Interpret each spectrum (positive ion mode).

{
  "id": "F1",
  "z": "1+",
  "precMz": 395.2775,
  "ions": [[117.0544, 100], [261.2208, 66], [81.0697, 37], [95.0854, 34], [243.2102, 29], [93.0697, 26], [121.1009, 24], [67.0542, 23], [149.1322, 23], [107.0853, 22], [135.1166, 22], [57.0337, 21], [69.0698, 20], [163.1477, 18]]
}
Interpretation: Ion formula C23H39O5+; adduct and structure open. (p = 0.98). tR 6.8 min.
Peak formulas, by exact mass: 261.2208 = C18H29O+ | 243.2102 = C18H27+ | 163.1477 = C12H19+ | 149.1322 = C11H17+ | 135.1166 = C10H15+ | 117.0544 = C5H9O3+ | 107.0853 = C8H11+ | 95.0854 = C7H11+ | 93.0697 = C7H9+ | 81.0697 = C6H9+ | 69.0698 = C5H9+ | 67.0542 = C5H7+ | 57.0337 = C3H5O+

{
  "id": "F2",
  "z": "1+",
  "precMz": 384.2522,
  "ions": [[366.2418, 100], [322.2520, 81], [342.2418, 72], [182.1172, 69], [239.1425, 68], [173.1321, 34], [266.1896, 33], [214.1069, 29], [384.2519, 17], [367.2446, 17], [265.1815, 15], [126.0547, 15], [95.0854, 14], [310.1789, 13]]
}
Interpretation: Tentative composition C24H34NO3+. (p = 0.81). tR 6.5 min.
Peak formulas, by exact mass: 384.2519 = precursor | 366.2418 = C24H32NO2+ (loss of H2O) | 342.2418 = C22H32NO2+ (loss of C2H2O) | 322.2520 = C23H32N+ (loss of CH2O3) | 310.1789 = C20H24NO2+ (loss of C4H10O) | 266.1896 = C19H24N+ | 265.1815 = C19H23N+• | 239.1425 = C17H19O+ | 182.1172 = C10H16NO2+ | 173.1321 = C13H17+ | 126.0547 = C6H8NO2+ | 95.0854 = C7H11+

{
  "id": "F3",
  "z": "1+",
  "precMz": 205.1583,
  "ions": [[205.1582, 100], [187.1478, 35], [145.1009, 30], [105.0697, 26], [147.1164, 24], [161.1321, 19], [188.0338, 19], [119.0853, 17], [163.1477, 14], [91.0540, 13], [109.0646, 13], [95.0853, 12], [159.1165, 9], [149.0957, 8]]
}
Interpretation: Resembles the [M+H-2H2O]+ spectrum of 5-hydroxyculmorin (CC1(C)C(O)CCC2(C)C3C(O)CC2(C)C(O)C31, m/z 219.1743); the precursor differs by -CH2. That gives C14H21O+. The formula is firmer than the structure. tR 6.8 min.
Peak formulas, by exact mass: 205.1582 = precursor | 187.1478 = C14H19+ (loss of H2O) | 163.1477 = C12H19+ (loss of C2H2O) | 161.1321 = C12H17+ (loss of C2H4O) | 159.1165 = C12H15+ (loss of C2H6O) | 149.0957 = C10H13O+ (loss of C4H8) | 147.1164 = C11H15+ (loss of C3H6O) | 145.1009 = C11H13+ (loss of C3H8O) | 119.0853 = C9H11+ (loss of C5H10O) | 109.0646 = C7H9O+ (loss of C7H12) | 105.0697 = C8H9+ | 95.0853 = C7H11+ | 91.0540 = C7H7+

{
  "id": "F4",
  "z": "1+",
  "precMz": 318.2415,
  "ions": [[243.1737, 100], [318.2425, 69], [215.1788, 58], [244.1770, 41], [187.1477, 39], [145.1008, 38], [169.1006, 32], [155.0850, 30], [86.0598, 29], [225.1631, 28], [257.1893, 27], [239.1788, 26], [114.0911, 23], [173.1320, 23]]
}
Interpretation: Ion formula C20H32NO2+; adduct and structure open. Another ion of the same compound would help confirm this. (p = 0.92). tR 6.9 min.
Peak formulas, by exact mass: 318.2425 = precursor | 257.1893 = C18H25O+ (loss of C2H7NO) | 243.1737 = C17H23O+ (loss of C3H9NO) | 239.1788 = C18H23+ (loss of C2H9NO2) | 225.1631 = C17H21+ (loss of C3H11NO2) | 215.1788 = C16H23+ | 187.1477 = C14H19+ | 173.1320 = C13H17+ | 169.1006 = C13H13+ | 155.0850 = C12H11+ | 145.1008 = C11H13+ | 114.0911 = C6H12NO+ | 86.0598 = C4H8NO+

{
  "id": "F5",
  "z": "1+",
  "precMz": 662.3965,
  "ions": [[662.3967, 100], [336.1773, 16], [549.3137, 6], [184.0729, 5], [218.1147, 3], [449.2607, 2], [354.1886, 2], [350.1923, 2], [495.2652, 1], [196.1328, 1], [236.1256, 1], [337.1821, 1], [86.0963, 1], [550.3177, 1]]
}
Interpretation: Formula C33H57N3O9, ion [M+Na]+. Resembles Enniatin B (O1C(=O)C(C(C)C)N(C)C(=O)C(C(C)C)OC(=O)C(C(C)C)N(C)C(=O)C(C(C)C)OC(=O)C(C(C)C)N(C)C(=O)C1C(C)C) but not peak for peak; possibly an isomer. tR 7.4 min.
Peak formulas, by exact mass: 662.3967 = precursor | 549.3137 = C27H46N2NaO8+ | 449.2607 = C22H38N2NaO6+ | 354.1886 = C16H29NNaO6+ | 336.1773 = C16H27NNaO5+ | 236.1256 = C11H19NNaO3+ | 218.1147 = C11H17NNaO2+ | 196.1328 = C11H18NO2+ | 86.0963 = C5H12N+

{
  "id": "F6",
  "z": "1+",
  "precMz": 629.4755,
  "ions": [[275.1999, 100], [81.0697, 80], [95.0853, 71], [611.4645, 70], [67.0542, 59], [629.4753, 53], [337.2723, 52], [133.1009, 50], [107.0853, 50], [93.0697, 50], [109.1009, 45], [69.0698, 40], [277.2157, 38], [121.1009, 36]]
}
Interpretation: Level 3: related to DG 36:6, with +O (+15.9949 Da). That gives C39H64O6 ([M+H]+). The link is tentative. tR 9.8 min.
Peak formulas, by exact mass: 629.4753 = precursor | 277.2157 = C18H29O2+ | 275.1999 = C18H27O2+ | 133.1009 = C10H13+ | 109.1009 = C8H13+ | 107.0853 = C8H11+ | 95.0853 = C7H11+ | 93.0697 = C7H9+ | 81.0697 = C6H9+ | 69.0698 = C5H9+ | 67.0542 = C5H7+

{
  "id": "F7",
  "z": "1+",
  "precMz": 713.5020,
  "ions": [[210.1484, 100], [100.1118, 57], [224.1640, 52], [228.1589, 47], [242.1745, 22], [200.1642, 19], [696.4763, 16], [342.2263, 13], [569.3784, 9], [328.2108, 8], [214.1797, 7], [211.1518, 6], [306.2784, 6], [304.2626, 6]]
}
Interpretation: Likely formula C37H65N3O9 ([M+NH4]+, ion C37H69N4O9+). Likely class: Peptidomimetics. (p = 0.99). tR 8.4 min.
Peak formulas, by exact mass: 696.4763 = C37H66N3O9+ (loss of NH3) | 569.3784 = C30H53N2O8+ | 342.2263 = C18H32NO5+ | 328.2108 = C17H30NO5+ | 306.2784 = C20H36NO+ | 304.2626 = C20H34NO+ | 242.1745 = C13H24NO3+ | 228.1589 = C12H22NO3+ | 224.1640 = C13H22NO2+ | 214.1797 = C12H24NO2+ | 210.1484 = C12H20NO2+ | 200.1642 = C11H22NO2+ | 100.1118 = C6H14N+
Possible structures for C37H65N3O9 [M+NH4]+ (probability): CCC(C)C1C(=O)OC(C(C)C)C(=O)N(C)C(C(C)CC)C(=O)OC(C(C)C)C(=O)N(C)C(C(C)CC)C(=O)OC(CC(C)C)C(=O)N1C (in silico) (0.06) | CCC(C)C1OC(=O)C(C(C)C)N(C)C(=O)C(C(C)CC)OC(=O)C(C(C)C)N(C)C(=O)C(C(C)CC)OC(=O)C(CC(C)C)N(C)C1=O (0.05) | CCC(C)C1OC(=O)C(C(C)CC)N(C)C(=O)C(C(C)C)OC(=O)C(C(C)CC)N(C)C(=O)C(C(C)C)OC(=O)C(C(C)CC)N(C)C1=O (in silico) (0.03) | something else (0.86)

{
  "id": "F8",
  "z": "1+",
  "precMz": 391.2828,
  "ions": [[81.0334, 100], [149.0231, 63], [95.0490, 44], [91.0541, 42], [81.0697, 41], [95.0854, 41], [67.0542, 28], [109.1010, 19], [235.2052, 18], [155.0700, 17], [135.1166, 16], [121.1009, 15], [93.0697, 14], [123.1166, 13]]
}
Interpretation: Ion formula C24H39O4+; adduct and structure open. (p = 0.99). tR 6.7 min.
Peak formulas, by exact mass: 235.2052 = C16H27O+ | 155.0700 = C8H11O3+ | 149.0231 = C8H5O3+ | 135.1166 = C10H15+ | 123.1166 = C9H15+ | 109.1010 = C8H13+ | 95.0854 = C7H11+ | 95.0490 = C6H7O+ | 93.0697 = C7H9+ | 91.0541 = C7H7+ | 81.0697 = C6H9+ | 81.0334 = C5H5O+ | 67.0542 = C5H7+

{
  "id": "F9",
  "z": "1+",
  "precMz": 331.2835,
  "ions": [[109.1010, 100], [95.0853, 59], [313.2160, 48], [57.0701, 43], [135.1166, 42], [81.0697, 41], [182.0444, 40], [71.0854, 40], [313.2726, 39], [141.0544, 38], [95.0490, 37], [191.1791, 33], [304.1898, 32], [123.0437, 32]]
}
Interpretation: Likely formula C19H38O4 ([M+H]+, ion C19H39O4+). (p = 1.00). tR 6.8 min.
Peak formulas, by exact mass: 313.2726 = C19H37O3+ (loss of H2O) | 135.1166 = C10H15+ | 109.1010 = C8H13+ | 95.0853 = C7H11+ | 95.0490 = C6H7O+ | 81.0697 = C6H9+ | 71.0854 = C5H11+ | 57.0701 = C4H9+

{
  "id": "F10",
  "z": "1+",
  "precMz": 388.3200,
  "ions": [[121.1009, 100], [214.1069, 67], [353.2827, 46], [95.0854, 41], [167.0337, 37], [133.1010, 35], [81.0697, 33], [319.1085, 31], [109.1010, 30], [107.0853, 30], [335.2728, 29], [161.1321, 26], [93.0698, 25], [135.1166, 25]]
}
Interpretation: Likely formula C25H38O2 ([M+NH4]+, ion C25H42NO2+). (p = 0.96). tR 7.7 min.
Peak formulas, by exact mass: 353.2827 = C25H37O+ (loss of H2O + NH3) | 335.2728 = C25H35+ (loss of 2 H2O + NH3) | 161.1321 = C12H17+ | 135.1166 = C10H15+ | 133.1010 = C10H13+ | 109.1010 = C8H13+ | 107.0853 = C8H11+ | 95.0854 = C7H11+ | 93.0698 = C7H9+ | 81.0697 = C6H9+

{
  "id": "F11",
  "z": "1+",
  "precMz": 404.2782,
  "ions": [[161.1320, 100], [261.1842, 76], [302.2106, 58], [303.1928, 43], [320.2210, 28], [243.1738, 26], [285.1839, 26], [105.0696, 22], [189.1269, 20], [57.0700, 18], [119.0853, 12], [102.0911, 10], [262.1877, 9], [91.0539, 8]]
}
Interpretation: Tentative composition C24H38NO4+. Another ion of the same compound would help confirm this. (p = 0.68). tR 7.2 min.
Peak formulas, by exact mass: 320.2210 = C19H30NO3+ (loss of C5H8O) | 302.2106 = C19H28NO2+ | 285.1839 = C19H25O2+ | 261.1842 = C17H25O2+ | 243.1738 = C17H23O+ | 189.1269 = C13H17O+ | 161.1320 = C12H17+ | 119.0853 = C9H11+ | 105.0696 = C8H9+ | 102.0911 = C5H12NO+ | 91.0539 = C7H7+ | 57.0700 = C4H9+

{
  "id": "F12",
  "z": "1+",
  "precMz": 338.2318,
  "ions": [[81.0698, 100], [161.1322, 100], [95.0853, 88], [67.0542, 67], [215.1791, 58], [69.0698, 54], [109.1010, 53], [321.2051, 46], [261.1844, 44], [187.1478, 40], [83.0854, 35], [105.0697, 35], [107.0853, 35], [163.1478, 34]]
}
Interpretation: Likely formula C19H28O4 ([M+NH4]+, ion C19H32NO4+). (p = 0.87). tR 6.3 min.
Peak formulas, by exact mass: 321.2051 = C19H29O4+ (loss of NH3) | 261.1844 = C17H25O2+ (loss of C2H7NO2) | 215.1791 = C16H23+ | 187.1478 = C14H19+ | 163.1478 = C12H19+ | 161.1322 = C12H17+ | 109.1010 = C8H13+ | 107.0853 = C8H11+ | 105.0697 = C8H9+ | 95.0853 = C7H11+ | 83.0854 = C6H11+ | 81.0698 = C6H9+ | 69.0698 = C5H9+ | 67.0542 = C5H7+

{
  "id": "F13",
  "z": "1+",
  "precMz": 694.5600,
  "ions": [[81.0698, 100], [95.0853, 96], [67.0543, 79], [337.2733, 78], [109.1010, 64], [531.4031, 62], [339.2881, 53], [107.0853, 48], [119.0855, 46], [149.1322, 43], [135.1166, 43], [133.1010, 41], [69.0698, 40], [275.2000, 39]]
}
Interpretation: C41H76NO7+ fits the precursor and fragments; [M+H]+ of C41H75NO7. Structure not assigned. tR 9.5 min.
Peak formulas, by exact mass: 339.2881 = C21H39O3+ | 337.2733 = C21H37O3+ | 275.2000 = C18H27O2+ | 149.1322 = C11H17+ | 135.1166 = C10H15+ | 133.1010 = C10H13+ | 119.0855 = C9H11+ | 109.1010 = C8H13+ | 107.0853 = C8H11+ | 95.0853 = C7H11+ | 81.0698 = C6H9+ | 69.0698 = C5H9+ | 67.0543 = C5H7+

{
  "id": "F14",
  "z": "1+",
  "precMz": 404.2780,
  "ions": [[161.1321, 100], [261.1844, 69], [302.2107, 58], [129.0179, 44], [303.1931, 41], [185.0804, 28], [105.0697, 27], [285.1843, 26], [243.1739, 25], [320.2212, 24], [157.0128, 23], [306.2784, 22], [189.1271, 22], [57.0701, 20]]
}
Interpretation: Tentative composition C24H38NO4+. Another ion of the same compound would help confirm this. (p = 0.82). tR 7.6 min.
Peak formulas, by exact mass: 320.2212 = C19H30NO3+ (loss of C5H8O) | 306.2784 = C20H36NO+ (loss of C4H2O3) | 302.2107 = C19H28NO2+ | 285.1843 = C19H25O2+ | 261.1844 = C17H25O2+ | 243.1739 = C17H23O+ | 189.1271 = C13H17O+ | 185.0804 = C9H13O4+ | 161.1321 = C12H17+ | 129.0179 = C5H5O4+ | 105.0697 = C8H9+ | 57.0701 = C4H9+

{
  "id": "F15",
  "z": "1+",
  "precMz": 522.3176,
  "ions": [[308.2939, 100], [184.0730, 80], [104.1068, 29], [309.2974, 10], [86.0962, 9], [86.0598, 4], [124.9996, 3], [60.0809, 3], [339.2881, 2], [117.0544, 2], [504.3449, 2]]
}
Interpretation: Likely formula C25H48NO8P ([M+H]+, ion C25H49NO8P+). (p = 0.90). tR 6.8 min.
Peak formulas, by exact mass: 308.2939 = C20H38NO+ | 184.0730 = C5H15NO4P+ | 104.1068 = C5H14NO+ | 86.0962 = C5H12N+

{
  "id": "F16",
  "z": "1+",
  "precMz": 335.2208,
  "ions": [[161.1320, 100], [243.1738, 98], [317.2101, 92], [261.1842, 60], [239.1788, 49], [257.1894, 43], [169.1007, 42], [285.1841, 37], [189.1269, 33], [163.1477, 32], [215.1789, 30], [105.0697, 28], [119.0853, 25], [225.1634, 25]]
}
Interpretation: Ion formula C20H31O4+; adduct and structure open. (p = 1.00). tR 6.9 min.
Peak formulas, by exact mass: 317.2101 = C20H29O3+ (loss of H2O) | 285.1841 = C19H25O2+ (loss of CH6O2) | 261.1842 = C17H25O2+ (loss of C3H6O2) | 257.1894 = C18H25O+ (loss of C2H6O3) | 243.1738 = C17H23O+ (loss of C3H8O3) | 239.1788 = C18H23+ (loss of C2H8O4) | 225.1634 = C17H21+ | 215.1789 = C16H23+ | 189.1269 = C13H17O+ | 169.1007 = C13H13+ | 163.1477 = C12H19+ | 161.1320 = C12H17+ | 119.0853 = C9H11+ | 105.0697 = C8H9+

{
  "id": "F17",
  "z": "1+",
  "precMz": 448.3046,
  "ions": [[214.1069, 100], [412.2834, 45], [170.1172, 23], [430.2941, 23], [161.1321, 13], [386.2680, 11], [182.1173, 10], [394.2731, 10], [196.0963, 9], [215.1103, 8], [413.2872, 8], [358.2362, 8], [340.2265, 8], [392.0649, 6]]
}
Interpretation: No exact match. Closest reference: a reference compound, CCC(C)c1c(O)c(C(=O)C2C3C(C)CC(C)CC3C=CC2C2(C)OC2C)c(O)n1C ([M+H]+ 430.2952), shifted by +18.0106 (+H2O). That gives C26H42NO5+. Most simply water added: a hydrated form, or a less dehydrated ion of the same compound, position undetermined. The link is tentative. tR 7.0 min.
Peak formulas, by exact mass: 430.2941 = C26H40NO4+ (loss of H2O) | 412.2834 = C26H38NO3+ (loss of 2 H2O) | 394.2731 = C26H36NO2+ (loss of 3 H2O) | 358.2362 = C22H32NO3+ (loss of C4H10O2) | 214.1069 = C10H16NO4+ | 196.0963 = C10H14NO3+ | 182.1173 = C10H16NO2+ | 170.1172 = C9H16NO2+ | 161.1321 = C12H17+

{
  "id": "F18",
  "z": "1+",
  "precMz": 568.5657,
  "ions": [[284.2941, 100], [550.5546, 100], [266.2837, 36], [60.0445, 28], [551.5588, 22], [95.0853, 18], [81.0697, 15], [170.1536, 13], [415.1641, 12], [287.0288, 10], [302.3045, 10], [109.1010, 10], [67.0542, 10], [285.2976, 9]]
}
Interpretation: [M+H]+ of C36H73NO3. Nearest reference: Cer 36:0;O2; the fit is partial. Sum composition; the individual chains are not resolved. tR 9.3 min.
Peak formulas, by exact mass: 550.5546 = C36H72NO2+ (loss of H2O) | 302.3045 = C18H40NO2+ | 284.2941 = C18H38NO+ | 266.2837 = C18H36N+ | 109.1010 = C8H13+ | 95.0853 = C7H11+

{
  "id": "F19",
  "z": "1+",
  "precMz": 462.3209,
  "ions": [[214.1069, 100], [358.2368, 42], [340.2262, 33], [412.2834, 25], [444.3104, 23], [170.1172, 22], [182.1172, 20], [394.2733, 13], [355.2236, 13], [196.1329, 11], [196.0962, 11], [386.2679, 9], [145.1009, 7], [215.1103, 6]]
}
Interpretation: Tentative composition C27H44NO5+. (p = 0.77). tR 8.2 min.
Peak formulas, by exact mass: 444.3104 = C27H42NO4+ (loss of H2O) | 412.2834 = C26H38NO3+ (loss of CH6O2) | 394.2733 = C26H36NO2+ (loss of CH8O3) | 386.2679 = C24H36NO3+ (loss of C3H8O2) | 358.2368 = C22H32NO3+ | 214.1069 = C10H16NO4+ | 196.1329 = C11H18NO2+ | 196.0962 = C10H14NO3+ | 182.1172 = C10H16NO2+ | 170.1172 = C9H16NO2+ | 145.1009 = C11H13+

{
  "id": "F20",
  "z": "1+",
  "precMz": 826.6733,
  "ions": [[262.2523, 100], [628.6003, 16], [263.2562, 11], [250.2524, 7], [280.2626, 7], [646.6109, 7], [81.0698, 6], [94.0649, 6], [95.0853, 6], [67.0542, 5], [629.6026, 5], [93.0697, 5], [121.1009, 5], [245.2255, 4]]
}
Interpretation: Likely formula C48H91NO9 ([M+H]+, ion C48H92NO9+). Likely class: Sphingolipids. (p = 0.99). tR 9.5 min.
Peak formulas, by exact mass: 646.6109 = C42H80NO3+ | 628.6003 = C42H78NO2+ | 280.2626 = C18H34NO+ | 262.2523 = C18H32N+ | 250.2524 = C17H32N+ | 245.2255 = C18H29+ | 95.0853 = C7H11+ | 94.0649 = C6H8N+ | 93.0697 = C7H9+ | 81.0698 = C6H9+ | 67.0542 = C5H7+

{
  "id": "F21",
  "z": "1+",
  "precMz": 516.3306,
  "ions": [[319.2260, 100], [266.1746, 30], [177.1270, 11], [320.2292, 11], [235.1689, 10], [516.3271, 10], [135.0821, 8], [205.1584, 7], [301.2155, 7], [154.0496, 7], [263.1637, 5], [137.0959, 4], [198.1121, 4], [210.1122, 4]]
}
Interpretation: Tentative composition C30H46NO6+. (p = 0.90). tR 8.0 min.
Peak formulas, by exact mass: 516.3271 = precursor | 319.2260 = C20H31O3+ | 301.2155 = C20H29O2+ | 266.1746 = C15H24NO3+ | 263.1637 = C16H23O3+ | 235.1689 = C15H23O2+ | 205.1584 = C14H21O+ | 198.1121 = C10H16NO3+ | 177.1270 = C12H17O+ | 154.0496 = C7H8NO3+ | 137.0959 = C9H13O+

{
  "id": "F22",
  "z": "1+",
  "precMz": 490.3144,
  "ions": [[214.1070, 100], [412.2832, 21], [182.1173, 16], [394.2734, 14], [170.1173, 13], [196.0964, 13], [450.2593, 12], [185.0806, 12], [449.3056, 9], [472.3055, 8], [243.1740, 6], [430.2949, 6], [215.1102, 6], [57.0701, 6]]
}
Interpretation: Formula only (level 4): ion C28H44NO6+; adduct uncertain. tR 7.9 min.
Peak formulas, by exact mass: 472.3055 = C28H42NO5+ (loss of H2O) | 430.2949 = C26H40NO4+ (loss of C2H4O2) | 412.2832 = C26H38NO3+ (loss of C2H6O3) | 394.2734 = C26H36NO2+ (loss of C2H8O4) | 243.1740 = C17H23O+ | 214.1070 = C10H16NO4+ | 196.0964 = C10H14NO3+ | 185.0806 = C9H13O4+ | 182.1173 = C10H16NO2+ | 170.1173 = C9H16NO2+ | 57.0701 = C4H9+

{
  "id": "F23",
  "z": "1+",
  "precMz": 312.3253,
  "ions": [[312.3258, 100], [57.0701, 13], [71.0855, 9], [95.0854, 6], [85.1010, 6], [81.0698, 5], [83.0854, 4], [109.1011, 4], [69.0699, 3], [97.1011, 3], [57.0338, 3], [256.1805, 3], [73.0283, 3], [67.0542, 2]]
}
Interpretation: Ion formula C20H42NO+; adduct and structure open. (p = 0.94). tR 9.4 min.
Peak formulas, by exact mass: 312.3258 = precursor | 109.1011 = C8H13+ | 97.1011 = C7H13+ | 95.0854 = C7H11+ | 85.1010 = C6H13+ | 83.0854 = C6H11+ | 81.0698 = C6H9+ | 71.0855 = C5H11+ | 69.0699 = C5H9+ | 67.0542 = C5H7+ | 57.0701 = C4H9+ | 57.0338 = C3H5O+

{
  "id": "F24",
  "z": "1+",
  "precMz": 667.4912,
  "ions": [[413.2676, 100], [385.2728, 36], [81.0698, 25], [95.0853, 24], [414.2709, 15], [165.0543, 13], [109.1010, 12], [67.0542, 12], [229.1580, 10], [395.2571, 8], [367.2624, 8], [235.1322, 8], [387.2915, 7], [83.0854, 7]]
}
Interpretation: C42H67O6+ fits the precursor and fragments; [M+H]+ of C42H66O6. Structure not assigned. tR 6.5 min.
Peak formulas, by exact mass: 413.2676 = C26H37O4+ | 395.2571 = C26H35O3+ | 385.2728 = C25H37O3+ | 367.2624 = C25H35O2+ | 235.1322 = C14H19O3+ | 229.1580 = C16H21O+ | 165.0543 = C9H9O3+ | 109.1010 = C8H13+ | 95.0853 = C7H11+ | 83.0854 = C6H11+ | 81.0698 = C6H9+ | 67.0542 = C5H7+

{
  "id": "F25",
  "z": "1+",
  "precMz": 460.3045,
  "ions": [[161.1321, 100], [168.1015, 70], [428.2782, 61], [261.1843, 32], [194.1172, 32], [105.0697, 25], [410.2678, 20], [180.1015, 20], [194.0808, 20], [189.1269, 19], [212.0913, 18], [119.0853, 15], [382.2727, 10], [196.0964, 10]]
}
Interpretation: Ion formula C27H42NO5+; adduct and structure open. (p = 0.96). tR 8.6 min.
Peak formulas, by exact mass: 428.2782 = C26H38NO4+ (loss of CH4O) | 410.2678 = C26H36NO3+ (loss of CH6O2) | 382.2727 = C25H36NO2+ (loss of C2H6O3) | 261.1843 = C17H25O2+ | 212.0913 = C10H14NO4+ | 196.0964 = C10H14NO3+ | 194.1172 = C11H16NO2+ | 194.0808 = C10H12NO3+ | 189.1269 = C13H17O+ | 180.1015 = C10H14NO2+ | 168.1015 = C9H14NO2+ | 161.1321 = C12H17+ | 119.0853 = C9H11+ | 105.0697 = C8H9+

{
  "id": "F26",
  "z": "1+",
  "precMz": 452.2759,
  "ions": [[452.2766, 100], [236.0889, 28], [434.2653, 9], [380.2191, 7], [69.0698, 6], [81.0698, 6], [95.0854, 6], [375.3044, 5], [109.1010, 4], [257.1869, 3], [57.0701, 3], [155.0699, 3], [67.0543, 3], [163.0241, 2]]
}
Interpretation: Likely formula C26H39NO4 ([M+Na]+, ion C26H39NNaO4+). (p = 0.94). tR 7.8 min.
Peak formulas, by exact mass: 452.2766 = precursor | 434.2653 = C26H37NNaO3+ (loss of H2O) | 380.2191 = C22H31NNaO3+ (loss of C4H8O) | 257.1869 = C16H26NaO+ | 236.0889 = C10H15NNaO4+ | 155.0699 = C8H11O3+ | 109.1010 = C8H13+ | 95.0854 = C7H11+ | 81.0698 = C6H9+ | 69.0698 = C5H9+ | 67.0543 = C5H7+ | 57.0701 = C4H9+

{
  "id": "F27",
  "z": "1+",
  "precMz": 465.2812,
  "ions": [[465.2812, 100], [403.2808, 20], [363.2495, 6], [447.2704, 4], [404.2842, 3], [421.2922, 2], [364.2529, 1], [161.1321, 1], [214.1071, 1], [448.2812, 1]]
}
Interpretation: Likely formula C24H42O7 ([M+Na]+, ion C24H42NaO7+). (p = 0.99). tR 6.5 min.
Peak formulas, by exact mass: 465.2812 = precursor | 447.2704 = C24H40NaO6+ (loss of H2O) | 421.2922 = C23H42NaO5+ (loss of CO2) | 403.2808 = C23H40NaO4+ (loss of CH2O3) | 363.2495 = C20H36NaO4+

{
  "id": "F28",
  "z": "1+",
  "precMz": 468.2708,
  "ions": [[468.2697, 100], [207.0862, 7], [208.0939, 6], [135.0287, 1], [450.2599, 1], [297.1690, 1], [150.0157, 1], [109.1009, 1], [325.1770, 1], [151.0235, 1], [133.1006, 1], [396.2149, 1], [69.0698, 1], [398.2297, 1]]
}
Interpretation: Likely formula C26H39NO5 ([M+Na]+, ion C26H39NNaO5+). (p = 0.92). tR 7.8 min.
Peak formulas, by exact mass: 468.2697 = precursor | 450.2599 = C26H37NNaO4+ (loss of H2O) | 398.2297 = C22H33NNaO4+ (loss of C4H6O) | 325.1770 = C19H26NaO3+ | 297.1690 = C16H25O5+ | 208.0939 = C9H15NNaO3+ | 150.0157 = C5H5NNaO3+ | 135.0287 = C4H7O5+ | 133.1006 = C10H13+ | 109.1009 = C8H13+ | 69.0698 = C5H9+

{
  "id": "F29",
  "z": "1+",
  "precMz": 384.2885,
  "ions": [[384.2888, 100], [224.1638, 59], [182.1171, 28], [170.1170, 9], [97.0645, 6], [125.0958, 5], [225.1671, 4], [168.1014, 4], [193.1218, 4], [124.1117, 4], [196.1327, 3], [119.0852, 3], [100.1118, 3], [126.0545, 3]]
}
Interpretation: Level 4: C25H38NO2+. tR 8.3 min.
Peak formulas, by exact mass: 384.2888 = precursor | 224.1638 = C13H22NO2+ | 196.1327 = C11H18NO2+ | 193.1218 = C12H17O2+ | 182.1171 = C10H16NO2+ | 170.1170 = C9H16NO2+ | 168.1014 = C9H14NO2+ | 126.0545 = C6H8NO2+ | 125.0958 = C8H13O+ | 124.1117 = C8H14N+ | 119.0852 = C9H11+ | 100.1118 = C6H14N+ | 97.0645 = C6H9O+

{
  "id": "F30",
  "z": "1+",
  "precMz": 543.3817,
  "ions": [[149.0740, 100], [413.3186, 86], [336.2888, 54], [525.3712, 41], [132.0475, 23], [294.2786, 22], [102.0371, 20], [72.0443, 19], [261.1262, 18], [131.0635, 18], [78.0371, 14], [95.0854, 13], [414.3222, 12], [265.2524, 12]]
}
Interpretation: Likely formula C29H54N2O5S ([M+H]+, ion C29H55N2O5S+). (p = 0.93). tR 8.2 min.
Peak formulas, by exact mass: 525.3712 = C29H53N2O4S+ (loss of H2O) | 413.3186 = C23H45N2O2S+ | 336.2888 = C21H38NO2+ | 294.2786 = C19H36NO+ | 265.2524 = C18H33O+ | 149.0740 = C5H13N2OS+ | 132.0475 = C5H10NOS+ | 131.0635 = C5H11N2S+ | 102.0371 = C4H8NS+ | 95.0854 = C7H11+ | 78.0371 = C2H8NS+ | 72.0443 = C3H6NO+
Possible structures for C29H54N2O5S [M+H]+ (probability): CCCCCCCCC=CCCCCCCCC(=O)SCCNC(=O)CCNC(=O)C(O)C(C)(C)CO (in silico) (0.11) | something else (0.89)

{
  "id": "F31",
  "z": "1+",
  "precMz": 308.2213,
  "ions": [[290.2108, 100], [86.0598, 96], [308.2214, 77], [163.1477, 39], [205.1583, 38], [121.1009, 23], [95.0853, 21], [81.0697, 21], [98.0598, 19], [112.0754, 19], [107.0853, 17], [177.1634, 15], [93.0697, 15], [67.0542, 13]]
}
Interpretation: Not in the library, but it fragments like FA 14:2;O amide of homoserine lactone offset by -15.9949 = -O. Likely C18H29NO3, observed as [M+H]+. Treat the relationship as a lead only. tR 6.3 min.
Peak formulas, by exact mass: 308.2214 = precursor | 290.2108 = C18H28NO2+ (loss of H2O) | 205.1583 = C14H21O+ | 177.1634 = C13H21+ | 163.1477 = C12H19+ | 107.0853 = C8H11+ | 98.0598 = C5H8NO+ | 95.0853 = C7H11+ | 93.0697 = C7H9+ | 86.0598 = C4H8NO+ | 81.0697 = C6H9+ | 67.0542 = C5H7+

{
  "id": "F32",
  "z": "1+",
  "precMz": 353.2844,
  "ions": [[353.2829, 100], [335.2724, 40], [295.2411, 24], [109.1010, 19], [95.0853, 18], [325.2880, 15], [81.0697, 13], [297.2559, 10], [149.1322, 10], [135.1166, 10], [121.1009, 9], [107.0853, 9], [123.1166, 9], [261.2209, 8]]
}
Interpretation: Tentative composition C25H37O+. Another ion of the same compound would help confirm this. (p = 0.60). tR 7.4 min.
Peak formulas, by exact mass: 353.2829 = precursor | 335.2724 = C25H35+ (loss of H2O) | 325.2880 = C24H37+ (loss of CO) | 295.2411 = C22H31+ (loss of C3H6O) | 261.2209 = C18H29O+ (loss of C7H8) | 149.1322 = C11H17+ | 135.1166 = C10H15+ | 123.1166 = C9H15+ | 109.1010 = C8H13+ | 107.0853 = C8H11+ | 95.0853 = C7H11+ | 81.0697 = C6H9+

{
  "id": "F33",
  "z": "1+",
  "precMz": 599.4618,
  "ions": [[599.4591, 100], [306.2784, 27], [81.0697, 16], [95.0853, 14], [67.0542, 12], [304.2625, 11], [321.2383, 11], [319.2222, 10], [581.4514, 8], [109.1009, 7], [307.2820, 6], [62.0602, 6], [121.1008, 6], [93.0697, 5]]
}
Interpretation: C33H63N2O7+ fits the precursor and fragments; [M+H]+ of C33H62N2O7. Structure not assigned. tR 9.6 min.
Peak formulas, by exact mass: 599.4591 = precursor | 581.4514 = C33H61N2O6+ (loss of H2O) | 321.2383 = C15H33N2O5+ | 319.2222 = C15H31N2O5+ | 306.2784 = C20H36NO+ | 304.2625 = C20H34NO+ | 109.1009 = C8H13+ | 95.0853 = C7H11+ | 93.0697 = C7H9+ | 81.0697 = C6H9+ | 67.0542 = C5H7+ | 62.0602 = C2H8NO+

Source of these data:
Organism or sample type: Alternaria
Acquired on: Q Exactive
Method: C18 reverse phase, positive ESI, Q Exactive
Extract: ethyl acetate
Material: fungal culture extract
Time: 3 weeks
Title: Chemical and Genetic Fungal Diversity
Keywords: LCMS, ALTERNARIA
